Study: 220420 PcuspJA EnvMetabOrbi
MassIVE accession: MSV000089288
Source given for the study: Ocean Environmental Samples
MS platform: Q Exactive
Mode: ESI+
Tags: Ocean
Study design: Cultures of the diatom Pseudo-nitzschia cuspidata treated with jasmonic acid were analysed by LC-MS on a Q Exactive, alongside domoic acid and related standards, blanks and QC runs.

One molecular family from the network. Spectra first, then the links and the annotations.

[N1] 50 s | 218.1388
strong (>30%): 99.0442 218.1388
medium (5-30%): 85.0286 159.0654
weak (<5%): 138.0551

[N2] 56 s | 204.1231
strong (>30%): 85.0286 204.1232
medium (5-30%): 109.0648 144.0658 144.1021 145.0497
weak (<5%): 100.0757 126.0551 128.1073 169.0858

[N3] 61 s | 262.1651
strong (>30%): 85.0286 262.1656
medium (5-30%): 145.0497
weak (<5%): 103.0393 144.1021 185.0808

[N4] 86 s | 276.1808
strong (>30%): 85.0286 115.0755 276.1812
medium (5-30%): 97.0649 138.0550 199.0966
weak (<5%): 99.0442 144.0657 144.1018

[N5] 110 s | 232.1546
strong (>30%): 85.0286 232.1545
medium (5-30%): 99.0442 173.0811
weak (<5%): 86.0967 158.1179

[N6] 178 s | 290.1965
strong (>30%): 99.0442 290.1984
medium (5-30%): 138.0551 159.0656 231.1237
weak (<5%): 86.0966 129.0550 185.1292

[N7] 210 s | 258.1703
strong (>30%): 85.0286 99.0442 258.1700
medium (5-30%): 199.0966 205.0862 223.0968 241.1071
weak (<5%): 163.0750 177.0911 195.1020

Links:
N4 = N3 +CH2 (14.0157)
N3 = N5 +CH2O (30.0105)
N3 = N2 +C3H6O (58.0420)
N5 = N1 +CH2 (14.0158)
N7 = N1 +C3H4 (40.0315)
N6 = N1 +C4H8O (72.0576)

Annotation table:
N4: Fragments: 199.0966 C10H15O4+, 138.0550 C7H8NO2+, 115.0755 C6H11O2+, 99.0442 C5H7O2+, 97.0649 C6H9O+, 85.0286 C4H5O2+. Lipid: CAR 6:0;O (C13H25NO5, [M+H]+).
N3: acylcarnitine; CAR 5:0;O; C12H23NO5; [M+H]+.
N5: acylcarnitine; CAR 4:0; C11H21NO4; [M+H]+. The spectrum gives chain length, not branching or attachment site.
N2: Fragment formulas: 169.0858 C9H13O3+, 145.0497 C6H9O4+, 144.1021 C7H14NO2+, 144.0658 C6H10NO3+, 109.0648 C7H9O+, 85.0286 C4H5O2+. Composition C9H18NO4+; not identified further. Confidence 1.00.
N1: Peaks explained: 159.0654 C7H11O4+, 99.0442 C5H7O2+, 85.0286 C4H5O2+. Composition C10H20NO4+; not identified further. Confidence 1.00.
N7: Level 3: CAR 6:1 | C13H23NO4 | [M+H]+. Double-bond position and branching are not determined.
N6: Composition C14H28NO5+; not identified further.
